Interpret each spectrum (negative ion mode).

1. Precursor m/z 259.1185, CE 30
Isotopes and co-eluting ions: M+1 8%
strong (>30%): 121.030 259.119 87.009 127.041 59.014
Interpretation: The ion is C12H19O6-. Confidence 0.94. Observed at 21.0 min.
Peak assignments: 59.014 C2H3O2- | 87.009 C3H3O3- | 121.030 C7H5O2- | 127.041 C6H7O3- | 259.119 C12H19O6- precursor

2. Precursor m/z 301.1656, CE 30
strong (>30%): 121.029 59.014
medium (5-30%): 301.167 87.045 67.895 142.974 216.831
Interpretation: The ion is C15H25O6-. Confidence 0.99. Observed at 20.8 min.
Peak assignments: 59.014 C2H3O2- | 87.045 C4H7O2- | 121.029 C7H5O2- | 301.167 C15H25O6- precursor

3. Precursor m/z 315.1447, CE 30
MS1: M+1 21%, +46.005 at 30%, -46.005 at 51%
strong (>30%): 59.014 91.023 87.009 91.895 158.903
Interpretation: The ion is C15H23O7-. This ion alone may not settle the call. Confidence 0.91. Observed at 21.1 min.
Peak assignments: 59.014 C2H3O2- | 87.009 C3H3O3-

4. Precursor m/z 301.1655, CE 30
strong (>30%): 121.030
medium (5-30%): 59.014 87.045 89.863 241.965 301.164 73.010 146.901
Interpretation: The ion is C15H25O6-. Confidence 0.99. Observed at 21.1 min.
Peak assignments: 59.014 C2H3O2- | 87.045 C4H7O2- | 121.030 C7H5O2- | 301.164 C15H25O6- precursor

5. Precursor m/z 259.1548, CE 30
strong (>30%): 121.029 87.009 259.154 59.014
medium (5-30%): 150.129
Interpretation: The ion is C13H23O5-. Confidence 0.99. Observed at 20.8 min.
Peak assignments: 59.014 C2H3O2- | 87.009 C3H3O3- | 121.029 C7H5O2- | 259.154 C13H23O5- precursor

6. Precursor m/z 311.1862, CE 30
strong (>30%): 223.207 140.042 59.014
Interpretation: The ion is C17H27O5-. Confidence 0.90. Observed at 21.0 min.
Peak assignments: 59.014 C2H3O2- | 223.207 C15H27O- (loss of C2O4)

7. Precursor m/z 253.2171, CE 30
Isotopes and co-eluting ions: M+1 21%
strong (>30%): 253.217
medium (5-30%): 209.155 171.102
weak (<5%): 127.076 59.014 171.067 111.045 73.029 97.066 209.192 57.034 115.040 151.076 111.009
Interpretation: Ion C16H29O2-, likely [M-H]- of C16H30O2; structure open. Likely class: Fatty Acyls. Confidence 0.96. Observed at 21.2 min.
Peak assignments: 57.034 C3H5O- | 59.014 C2H3O2- | 73.029 C3H5O2- | 97.066 C6H9O- | 111.045 C6H7O2- | 127.076 C7H11O2- | 209.155 C13H21O2- (loss of C3H8) | 209.192 C14H25O- (loss of C2H4O) | 253.217 C16H29O2- precursor

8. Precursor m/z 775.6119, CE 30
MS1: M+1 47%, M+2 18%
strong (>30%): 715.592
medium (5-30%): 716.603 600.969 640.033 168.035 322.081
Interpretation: Unknown. Observed at 20.9 min.

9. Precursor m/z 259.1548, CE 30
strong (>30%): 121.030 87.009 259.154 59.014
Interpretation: The ion is C13H23O5-. Confidence 0.99. Observed at 20.9 min.
Peak assignments: 59.014 C2H3O2- | 87.009 C3H3O3- | 121.030 C7H5O2- | 259.154 C13H23O5- precursor

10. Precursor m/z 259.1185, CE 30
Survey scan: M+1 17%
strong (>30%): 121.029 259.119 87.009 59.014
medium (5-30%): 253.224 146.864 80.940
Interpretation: The ion is C12H19O6-. Confidence 0.94. Observed at 20.9 min.
Peak assignments: 59.014 C2H3O2- | 87.009 C3H3O3- | 121.029 C7H5O2- | 259.119 C12H19O6- precursor

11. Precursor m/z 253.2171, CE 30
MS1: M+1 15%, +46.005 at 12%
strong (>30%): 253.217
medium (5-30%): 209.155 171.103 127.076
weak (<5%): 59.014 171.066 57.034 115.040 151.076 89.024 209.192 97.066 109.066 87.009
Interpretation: Ion C16H29O2-, likely [M-H]- of C16H30O2; structure open. Confidence 0.96. Observed at 20.9 min.
Peak assignments: 57.034 C3H5O- | 59.014 C2H3O2- | 97.066 C6H9O- | 109.066 C7H9O- | 127.076 C7H11O2- | 209.155 C13H21O2- (loss of C3H8) | 209.192 C14H25O- (loss of C2H4O) | 253.217 C16H29O2- precursor

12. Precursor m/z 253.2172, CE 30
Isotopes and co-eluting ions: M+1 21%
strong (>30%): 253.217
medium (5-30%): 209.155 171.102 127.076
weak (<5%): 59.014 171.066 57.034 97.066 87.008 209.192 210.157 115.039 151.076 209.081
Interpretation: Ion C16H29O2-, likely [M-H]- of C16H30O2; structure open. Confidence 0.96. Observed at 21.1 min.
Peak assignments: 57.034 C3H5O- | 59.014 C2H3O2- | 97.066 C6H9O- | 127.076 C7H11O2- | 209.155 C13H21O2- (loss of C3H8) | 209.192 C14H25O- (loss of C2H4O) | 253.217 C16H29O2- precursor

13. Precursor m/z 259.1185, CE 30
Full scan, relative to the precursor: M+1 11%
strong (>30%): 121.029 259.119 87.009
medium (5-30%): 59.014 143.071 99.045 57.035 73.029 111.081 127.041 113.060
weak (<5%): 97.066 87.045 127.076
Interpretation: The ion is C12H19O6-. Confidence 0.97. Observed at 21.1 min.
Peak assignments: 57.035 C3H5O- | 59.014 C2H3O2- | 73.029 C3H5O2- | 87.009 C3H3O3- | 87.045 C4H7O2- | 97.066 C6H9O- | 99.045 C5H7O2- | 111.081 C7H11O- | 113.060 C6H9O2- | 121.029 C7H5O2- | 127.041 C6H7O3- | 143.071 C7H11O3- | 259.119 C12H19O6- precursor

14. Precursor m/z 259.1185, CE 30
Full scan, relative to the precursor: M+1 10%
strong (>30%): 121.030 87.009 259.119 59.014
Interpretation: The ion is C12H19O6-. Confidence 0.94. Observed at 21.2 min.
Peak assignments: 59.014 C2H3O2- | 87.009 C3H3O3- | 121.030 C7H5O2- | 259.119 C12H19O6- precursor

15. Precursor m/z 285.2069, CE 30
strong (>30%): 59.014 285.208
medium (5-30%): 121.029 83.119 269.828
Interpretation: The ion is C16H29O4-. Confidence 0.94. Observed at 20.9 min.
Peak assignments: 59.014 C2H3O2- | 121.029 C7H5O2- | 285.208 C16H29O4- precursor

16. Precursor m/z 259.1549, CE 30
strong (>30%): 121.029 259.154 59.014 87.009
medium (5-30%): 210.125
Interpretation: The ion is C13H23O5-. Confidence 0.99. Observed at 21.0 min.
Peak assignments: 59.014 C2H3O2- | 87.009 C3H3O3- | 121.029 C7H5O2- | 259.154 C13H23O5- precursor

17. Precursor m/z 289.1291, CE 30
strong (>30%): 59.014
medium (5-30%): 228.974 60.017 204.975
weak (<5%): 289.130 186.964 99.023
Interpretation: The ion is C13H21O7-. This ion alone may not settle the call. Confidence 0.90. Observed at 20.9 min.
Peak assignments: 59.014 C2H3O2- | 289.130 C13H21O7- precursor

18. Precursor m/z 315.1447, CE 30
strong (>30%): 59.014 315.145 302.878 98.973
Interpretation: The ion is C15H23O7-. This ion alone may not settle the call. Confidence 0.90. Observed at 21.2 min.
Peak assignments: 59.014 C2H3O2- | 315.145 C15H23O7- precursor

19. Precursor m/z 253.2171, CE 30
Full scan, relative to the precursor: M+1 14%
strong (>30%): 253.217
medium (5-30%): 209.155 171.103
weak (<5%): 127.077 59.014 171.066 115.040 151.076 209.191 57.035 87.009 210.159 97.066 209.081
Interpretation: Ion C16H29O2-, likely [M-H]- of C16H30O2; structure open. Likely class: Fatty Acyls. Confidence 0.97. Observed at 21.0 min.
Peak assignments: 57.035 C3H5O- | 59.014 C2H3O2- | 97.066 C6H9O- | 127.077 C7H11O2- | 209.155 C13H21O2- (loss of C3H8) | 209.191 C14H25O- (loss of C2H4O) | 253.217 C16H29O2- precursor

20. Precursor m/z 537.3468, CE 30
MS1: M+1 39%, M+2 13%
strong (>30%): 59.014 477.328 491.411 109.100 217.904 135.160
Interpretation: No confident match or formula. Observed at 21.1 min.

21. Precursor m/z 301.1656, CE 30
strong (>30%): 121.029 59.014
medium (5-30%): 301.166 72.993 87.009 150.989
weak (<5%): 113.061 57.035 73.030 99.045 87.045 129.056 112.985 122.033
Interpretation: The ion is C15H25O6-. Confidence 0.96. Observed at 21.2 min.
Peak assignments: 59.014 C2H3O2- | 72.993 C2HO3- | 87.009 C3H3O3- | 113.061 C6H9O2- | 121.029 C7H5O2- | 301.166 C15H25O6- precursor

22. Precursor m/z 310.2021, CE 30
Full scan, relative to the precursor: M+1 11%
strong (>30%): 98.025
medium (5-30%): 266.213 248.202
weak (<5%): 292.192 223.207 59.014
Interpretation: Ion C17H28NO4-, likely [M-H]- of C17H29NO4; structure open. Confidence 0.86. Observed at 21.2 min.
Peak assignments: 98.025 C4H4NO2- | 223.207 C15H27O- (loss of C2HNO3) | 248.202 C16H26NO- (loss of CH2O3) | 266.213 C16H28NO2- (loss of CO2) | 292.192 C17H26NO3- (loss of H2O)

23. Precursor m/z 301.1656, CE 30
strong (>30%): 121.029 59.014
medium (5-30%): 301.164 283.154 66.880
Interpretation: The ion is C15H25O6-. Confidence 0.95. Observed at 21.0 min.
Peak assignments: 59.014 C2H3O2- | 121.029 C7H5O2- | 301.164 C15H25O6- precursor

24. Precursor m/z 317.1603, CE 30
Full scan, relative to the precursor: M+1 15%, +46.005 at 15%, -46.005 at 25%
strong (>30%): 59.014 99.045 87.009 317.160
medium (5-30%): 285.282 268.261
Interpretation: Tentative composition C15H25O7-. Confidence 0.85. Observed at 20.8 min.
Peak assignments: 59.014 C2H3O2- | 87.009 C3H3O3- | 99.045 C5H7O2- | 317.160 C15H25O7- precursor

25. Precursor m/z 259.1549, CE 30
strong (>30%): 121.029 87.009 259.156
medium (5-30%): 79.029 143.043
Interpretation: The ion is C13H23O5-. Confidence 0.93. Observed at 21.1 min.
Peak assignments: 87.009 C3H3O3- | 121.029 C7H5O2- | 259.156 C13H23O5- precursor

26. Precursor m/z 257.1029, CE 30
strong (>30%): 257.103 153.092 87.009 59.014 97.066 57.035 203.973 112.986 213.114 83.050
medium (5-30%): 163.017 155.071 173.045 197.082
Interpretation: The ion is C12H17O6-. Confidence 0.91. Observed at 20.8 min.
Peak assignments: 57.035 C3H5O- | 59.014 C2H3O2- | 83.050 C5H7O- | 87.009 C3H3O3- | 97.066 C6H9O- | 153.092 C9H13O2- | 155.071 C8H11O3- | 173.045 C7H9O5- (loss of C5H8O) | 197.082 C10H13O4- (loss of C2H4O2) | 213.114 C11H17O4- (loss of CO2) | 257.103 C12H17O6- precursor

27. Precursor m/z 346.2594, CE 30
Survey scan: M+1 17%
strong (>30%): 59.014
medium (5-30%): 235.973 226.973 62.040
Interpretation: The ion is C18H36NO5-. Confidence 0.95. Observed at 21.2 min.
Peak assignments: 59.014 C2H3O2-

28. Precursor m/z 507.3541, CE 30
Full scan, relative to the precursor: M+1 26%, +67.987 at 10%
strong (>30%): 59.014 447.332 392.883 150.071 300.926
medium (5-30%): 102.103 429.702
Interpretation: No annotation. Observed at 20.9 min.

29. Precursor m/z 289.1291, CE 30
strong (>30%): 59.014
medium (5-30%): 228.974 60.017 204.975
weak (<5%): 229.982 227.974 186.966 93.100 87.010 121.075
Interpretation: The ion is C13H21O7-. This ion alone may not settle the call. Confidence 0.94. Observed at 21.0 min.
Peak assignments: 59.014 C2H3O2-

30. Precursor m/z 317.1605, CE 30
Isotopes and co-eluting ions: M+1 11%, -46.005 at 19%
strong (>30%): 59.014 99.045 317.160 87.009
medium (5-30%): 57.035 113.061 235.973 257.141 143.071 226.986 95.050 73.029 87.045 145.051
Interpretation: Tentative composition C15H25O7-. Confidence 0.69. Observed at 21.1 min.
Peak assignments: 57.035 C3H5O- | 59.014 C2H3O2- | 73.029 C3H5O2- | 87.009 C3H3O3- | 87.045 C4H7O2- | 95.050 C6H7O- | 99.045 C5H7O2- | 113.061 C6H9O2- | 143.071 C7H11O3- | 145.051 C6H9O4- | 317.160 C15H25O7- precursor

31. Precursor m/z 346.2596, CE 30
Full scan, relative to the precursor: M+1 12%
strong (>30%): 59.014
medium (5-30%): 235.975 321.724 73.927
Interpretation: The ion is C18H36NO5-. Confidence 0.96. Observed at 20.9 min.
Peak assignments: 59.014 C2H3O2-

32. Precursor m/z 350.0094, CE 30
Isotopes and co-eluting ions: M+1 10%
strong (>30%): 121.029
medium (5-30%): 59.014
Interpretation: Not annotated. Observed at 21.2 min.

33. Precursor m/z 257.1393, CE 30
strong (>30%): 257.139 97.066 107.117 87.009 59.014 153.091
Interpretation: The ion is C13H21O5-. Confidence 0.94. Observed at 20.9 min.
Peak assignments: 59.014 C2H3O2- | 87.009 C3H3O3- | 97.066 C6H9O- | 153.091 C9H13O2- | 257.139 C13H21O5- precursor

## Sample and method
Species: Caenorhabditis elegans
MS platform: Thermo Orbitrap ID-X Tribrid
Preparation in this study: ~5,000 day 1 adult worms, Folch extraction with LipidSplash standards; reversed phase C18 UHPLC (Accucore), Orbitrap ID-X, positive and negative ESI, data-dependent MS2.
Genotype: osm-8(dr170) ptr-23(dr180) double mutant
Method: negative mode lipidomics, C18
Time: day 1 adult
Medium: NGM plates with OP50, 51 mM NaCl
Material: whole worms (day 1 adults)
Project: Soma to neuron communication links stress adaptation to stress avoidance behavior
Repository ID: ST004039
